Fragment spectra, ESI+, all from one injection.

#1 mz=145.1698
58.066:11 "C3H8N+ (C5H13N lost)"
72.081:10 "C4H10N+ (C4H11N lost)"
84.960:11
100.112:100 "C6H14N+ (C2H7N lost)"
101.116:9
118.967:5
121.966:13
122.019:19
123.965:5
Call: Likely formula C8H20N2 ([M+H]+, ion C8H21N2+). Retention time: 10 s.

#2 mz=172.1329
67.055:60 "C5H7+"
81.070:5 "C6H9+ (C3H9NO2 lost)"
83.086:6 "C6H11+ (C3H7NO2 lost)"
95.086:7 "C7H11+ (C2H7NO2 lost)"
100.112:6
109.101:100 "C8H13+ (CH5NO2 lost)"
110.105:12
111.081:4 "C7H11O+ (C2H7NO lost)"
119.086:7 "C9H11+ (2 H2O + NH3 lost)"
130.966:4
137.096:6 "C9H13O+ (H2O + NH3 lost)"
155.106:18 "C9H15O2+ (NH3 lost)"
Call: The ion is C9H18NO2+. Retention time: 155 s.

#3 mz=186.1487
55.055:6 "C4H7+"
55.935:7
67.055:47 "C5H7+"
71.050:15 "C4H7O+"
72.081:8
81.070:100 "C6H9+"
82.074:8
83.086:4 "C6H11+"
84.960:12
85.065:30 "C5H9O+"
90.948:5
91.055:10 "C7H7+ (C3H13NO2 lost)"
105.935:5
107.086:8 "C8H11+ (C2H9NO2 lost)"
109.101:13 "C8H13+ (C2H7NO2 lost)"
115.123:4
116.952:6
118.967:5
119.975:7
123.117:30 "C9H15+ (CH5NO2 lost)"
123.945:4
124.120:5
128.951:5
133.101:26 "C10H13+ (2 H2O + NH3 lost)"
134.105:6
146.030:4
151.112:18 "C10H15O+ (H2O + NH3 lost)"
163.002:5
163.940:11
169.122:12 "C10H17O2+ (NH3 lost)"
186.149:5 "C10H20NO2+ (precursor)"
Call: The ion is C10H20NO2+. Retention time: 185 s.

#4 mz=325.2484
80.948:4
109.101:11 "C8H13+"
154.123:100 "C9H16NO+"
155.126:8
171.149:51 "C9H19N2O+"
172.152:6
325.248:5 "C18H33N2O3+ (precursor)"
Call: Likely formula C18H32N2O3 ([M+H]+, ion C18H33N2O3+). Retention time: 194 s.

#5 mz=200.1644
67.055:39 "C5H7+"
69.071:14 "C5H9+"
71.050:23 "C4H7O+"
81.070:100 "C6H9+"
82.074:8
83.086:7 "C6H11+"
85.065:52 "C5H9O+"
86.097:6
88.969:6
91.055:9 "C7H7+"
95.086:86 "C7H11+"
96.089:7
97.065:6 "C6H9O+"
99.081:10 "C6H11O+"
105.070:15 "C8H9+ (C3H13NO2 lost)"
107.086:9 "C8H11+ (C3H11NO2 lost)"
107.951:5
115.979:8
119.086:14 "C9H11+ (C2H11NO2 lost)"
121.101:10 "C9H13+ (C2H9NO2 lost)"
123.117:16 "C9H15+ (C2H7NO2 lost)"
128.143:12
128.951:46
131.974:23
132.969:5
135.945:11
137.132:8 "C10H17+ (CH5NO2 lost)"
146.961:9
147.117:57 "C11H15+ (2 H2O + NH3 lost)"
148.120:9
149.985:5
158.961:14
159.969:11
165.127:36 "C11H17O+ (H2O + NH3 lost)"
183.138:15 "C11H19O2+ (NH3 lost)"
200.164:5 "C11H22NO2+ (precursor)"
Call: The ion is C11H22NO2+. Retention time: 203 s.

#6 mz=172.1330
59.050:4 "C3H7O+"
67.055:50 "C5H7+"
71.050:5 "C4H7O+"
72.081:7
81.070:6 "C6H9+ (C3H9NO2 lost)"
83.086:5 "C6H11+ (C3H7NO2 lost)"
86.097:11
95.086:8 "C7H11+ (C2H7NO2 lost)"
100.112:85
101.116:7
109.101:100 "C8H13+ (CH5NO2 lost)"
110.105:9
111.081:4 "C7H11O+ (C2H7NO lost)"
113.108:6
119.086:7 "C9H11+ (2 H2O + NH3 lost)"
122.019:6
128.143:9
130.966:15
131.930:4
132.004:5
137.096:5 "C9H13O+ (H2O + NH3 lost)"
142.146:17
143.150:5
148.977:13
149.940:7
150.014:11
155.106:16 "C9H15O2+ (NH3 lost)"
Call: The ion is C9H18NO2+. Retention time: 217 s.

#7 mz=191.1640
57.071:21 "C4H9+"
59.050:100 "C3H7O+"
60.053:4
82.014:5
100.025:5
105.963:4
110.009:8
128.019:44
146.030:4
167.977:5
Call: Likely formula C10H22O3 ([M+H]+, ion C10H23O3+). Retention time: 218 s.
Ranked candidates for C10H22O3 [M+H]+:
- 1-(1-butoxypropan-2-yloxy)propan-2-ol, CCCCOCC(C)OCC(C)O 27%
- 2-(2-butoxypropoxy)propan-1-ol, CCCCOC(C)COC(C)CO 5%
- 3-(3-butoxypropoxy)propan-1-ol, CCCCOCCCOCCCO (in silico) 3%
- 1-(2-butoxypropoxy)propan-2-ol, CCCCOC(C)COCC(C)O 3%
- not listed 62%

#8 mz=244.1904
81.070:10 "C6H9+"
83.086:9 "C6H11+"
93.070:5 "C7H9+"
95.086:10 "C7H11+"
97.102:5 "C7H13+"
107.086:8 "C8H11+"
121.102:6 "C9H13+"
163.148:15 "C12H19+ (CH7NO3 lost)"
180.174:29 "C12H22N+ (CH2O2 + H2O lost)"
181.159:7 "C12H21O+ (CH5NO2 lost)"
181.178:4
198.185:6 "C12H24NO+ (CH2O2 lost)"
208.169:14 "C13H22NO+ (2 H2O lost)"
226.180:100 "C13H24NO2+ (H2O lost)"
226.216:5
227.183:18
Call: Likely formula C13H25NO3 ([M+H]+, ion C13H26NO3+). Likely class: Fatty Acyls. Retention time: 229 s.
Ranked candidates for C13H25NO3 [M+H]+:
- 13-amino-13-oxotridecanoic acid, NC(=O)CCCCCCCCCCCC(=O)O (in silico) 21%
- not listed 79%

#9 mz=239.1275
55.055:6 "C4H7+"
57.071:6 "C4H9+"
58.010:5
59.050:89 "C3H7O+"
60.045:5
69.071:6 "C5H9+"
71.023:4
90.977:11
100.112:7
105.034:100 "C7H5O+"
106.037:10
114.866:5
163.075:80 "C10H11O2+ (C3H8O2 lost)"
164.078:18
198.221:15
Call: Likely formula C13H18O4 ([M+H]+, ion C13H19O4+). Likely class: Benzene and substituted derivatives. Retention time: 232 s.
Ranked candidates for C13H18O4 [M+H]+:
- 1-(1-hydroxypropan-2-yloxy)propan-2-yl benzoate, CC(CO)OCC(C)OC(=O)c1ccccc1 5%
- 3-(3-hydroxypropoxy)propyl benzoate, O=C(OCCCOCCCO)c1ccccc1 4%
- 1-(2-hydroxypropoxy)propan-2-yl benzoate, CC(O)COCC(C)OC(=O)c1ccccc1 3%
- not listed 88%

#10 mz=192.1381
100.076:5 "C5H10NO+ (C7H8 lost)"
119.049:100 "C8H7O+ (C4H11N lost)"
120.053:9
128.019:8
192.138:70 "C12H18NO+ (precursor)"
Call: The ion is C12H18NO+. Retention time: 238 s.

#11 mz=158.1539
55.935:2
57.071:9 "C4H9+"
72.081:3 "C4H10N+ (C5H10O lost)"
78.998:2
90.977:3
97.008:4
102.092:40 "C5H12NO+ (C4H8 lost)"
103.095:2
106.992:8
113.964:2
125.003:8
128.951:3
158.154:100 "C9H20NO+ (precursor)"
Call: The ion is C9H20NO+. Retention time: 245 s.

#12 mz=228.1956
55.055:23 "C4H7+"
67.055:31 "C5H7+"
69.070:22 "C5H9+"
71.050:5 "C4H7O+"
79.055:6 "C6H7+"
81.070:48 "C6H9+"
83.086:46 "C6H11+"
85.065:7 "C5H9O+"
90.977:5
91.055:5 "C7H7+"
93.070:16 "C7H9+"
95.086:100 "C7H11+"
96.089:8
97.065:11 "C6H9O+"
97.102:30 "C7H13+"
105.070:9 "C8H9+"
107.086:9 "C8H11+"
109.101:66 "C8H13+"
110.105:11
111.081:10 "C7H11O+"
119.086:19 "C9H11+"
121.101:8 "C9H13+"
123.117:7 "C9H15+"
133.101:23 "C10H13+ (C3H13NO2 lost)"
135.117:5 "C10H15+ (C3H11NO2 lost)"
137.096:8
147.117:17 "C11H15+ (C2H11NO2 lost)"
149.132:9 "C11H17+ (C2H9NO2 lost)"
151.112:5 "C10H15O+ (C3H11NO lost)"
151.148:11 "C11H19+ (C2H7NO2 lost)"
175.148:64 "C13H19+ (2 H2O + NH3 lost)"
176.152:10
193.159:25 "C13H21O+ (H2O + NH3 lost)"
194.162:5
211.169:9 "C13H23O2+ (NH3 lost)"
228.195:11 "C13H26NO2+ (precursor)"
Call: The ion is C13H26NO2+. Likely class: Fatty Acyls. Retention time: 252 s.

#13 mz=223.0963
113.964:12
141.959:12
149.023:100 "C8H5O3+ (C4H10O lost)"
150.027:10
155.975:6
159.969:5
177.054:22 "C10H9O3+ (C2H6O lost)"
200.972:4
Call: C12H14O4, seen as [M+H]+; assigned to Diethyl phthalate, CCOC(=O)c1ccccc1C(=O)OCC. Retention time: 265 s.
Ranked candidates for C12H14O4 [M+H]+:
- Diethyl phthalate, CCOC(=O)c1ccccc1C(=O)OCC 95%
- not listed 5%

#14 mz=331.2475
55.055:13 "C4H7+"
57.071:11 "C4H9+"
67.055:15 "C5H7+"
69.071:19 "C5H9+"
71.086:15 "C5H11+"
79.055:11 "C6H7+"
80.948:19
81.070:31 "C6H9+"
85.102:39 "C6H13+"
93.070:23 "C7H9+"
95.086:55 "C7H11+"
97.065:11 "C6H9O+"
97.101:9 "C7H13+"
99.081:8 "C6H11O+"
105.070:10 "C8H9+"
107.086:12 "C8H11+"
109.101:12 "C8H13+"
113.096:45 "C7H13O+"
119.086:9 "C9H11+"
121.101:43 "C9H13+"
123.117:11 "C9H15+"
128.954:21
135.117:11 "C10H15+"
139.112:35 "C9H15O+"
147.117:22 "C11H15+"
151.112:9 "C10H15O+"
155.107:15 "C9H15O2+"
165.127:26 "C11H17O+"
167.107:11 "C10H15O2+"
185.117:21 "C10H17O3+"
203.128:17 "C10H19O4+"
211.133:15
277.216:62
278.219:14
295.226:100 "C18H31O3+ (2 H2O lost)"
296.230:30
Call: Likely formula C18H34O5 ([M+H]+, ion C18H35O5+). Retention time: 266 s.

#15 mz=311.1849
57.071:14 "C4H9+"
81.070:6 "C6H9+"
90.977:6
95.086:5 "C7H11+"
111.044:5 "C6H7O2+"
121.101:4 "C9H13+"
137.096:5 "C9H13O+"
153.054:9 "C8H9O3+"
209.117:100 "C12H17O3+"
210.120:12
237.112:75 "C13H17O4+ (C4H10O lost)"
238.115:12
255.122:9 "C13H19O5+ (C4H8 lost)"
277.216:5
293.173:5
311.185:5 "C17H27O5+ (precursor)"
Call: Tentative composition C17H27O5+. Retention time: 273 s.

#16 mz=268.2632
55.055:19 "C4H7+"
57.071:15 "C4H9+"
60.045:20 "C2H6NO+"
69.071:46 "C5H9+"
71.086:17 "C5H11+"
80.948:26
83.086:37 "C6H11+"
85.102:6 "C6H13+"
90.977:13
97.102:23 "C7H13+"
111.117:16 "C8H15+"
132.987:7
139.148:8 "C10H19+"
140.823:6
143.874:6
226.253:48 "C15H32N+ (C2H2O lost)"
227.256:9
251.200:9
268.263:100 "C17H34NO+ (precursor)"
Call: Tentative composition C17H34NO+. Retention time: 278 s.

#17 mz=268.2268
55.055:10 "C4H7+"
57.071:16 "C4H9+"
60.045:9 "C2H6NO+"
67.055:13 "C5H7+"
69.070:27 "C5H9+"
71.086:100 "C5H11+"
80.948:15
81.070:26 "C6H9+"
83.086:23 "C6H11+"
90.977:11
91.888:6
93.070:12 "C7H9+"
95.086:36 "C7H11+"
97.102:12 "C7H13+"
99.081:71 "C6H11O+"
100.084:8
107.086:7 "C8H11+"
109.101:23 "C8H13+"
111.117:8 "C8H15+"
119.086:33 "C9H11+"
121.101:12 "C9H13+"
123.117:9 "C9H15+"
127.112:7 "C8H15O+"
133.101:11 "C10H13+"
135.117:34 "C10H15+"
137.096:9 "C9H13O+"
141.091:50 "C8H13O2+"
142.094:8
151.112:6 "C10H15O+"
153.127:30 "C10H17O+"
226.253:21
233.190:17 "C16H25O+ (H2O + NH3 lost)"
239.050:6
251.200:57 "C16H27O2+ (NH3 lost)"
252.204:10
268.227:20 "C16H30NO2+ (precursor)"
Call: The ion is C16H30NO2+. Retention time: 282 s.

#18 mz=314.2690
55.055:12 "C4H7+"
57.071:56 "C4H9+"
64.978:10
67.055:22 "C5H7+"
69.071:26 "C5H9+"
71.086:44 "C5H11+"
81.070:66 "C6H9+"
83.086:21 "C6H11+"
90.977:11
95.086:79 "C7H11+"
97.065:10 "C6H9O+"
97.101:9 "C7H13+"
107.086:14 "C8H11+"
109.101:33 "C8H13+"
121.101:40 "C9H13+"
123.117:24 "C9H15+"
133.101:13 "C10H13+"
135.117:26 "C10H15+"
139.112:22 "C9H15O+"
141.091:40 "C8H13O2+"
141.127:65 "C9H17O+"
149.060:12
156.138:31 "C9H18NO+"
158.117:100 "C8H16NO2+"
159.101:32 "C8H15O3+"
159.121:14
172.133:11 "C9H18NO2+"
173.117:10 "C9H17O3+"
183.138:14 "C11H19O2+"
211.773:8
233.227:11 "C17H29+ (CH7NO3 lost)"
243.210:9
261.221:20 "C18H29O+ (2 H2O + NH3 lost)"
279.232:48 "C18H31O2+ (H2O + NH3 lost)"
280.235:8
296.258:31 "C18H34NO2+ (H2O lost)"
Call: The ion is C18H36NO3+. Retention time: 284 s.

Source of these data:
Mass spectrometer: Q Exactive
Study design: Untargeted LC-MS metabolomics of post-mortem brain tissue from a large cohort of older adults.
Run type: blank
Project: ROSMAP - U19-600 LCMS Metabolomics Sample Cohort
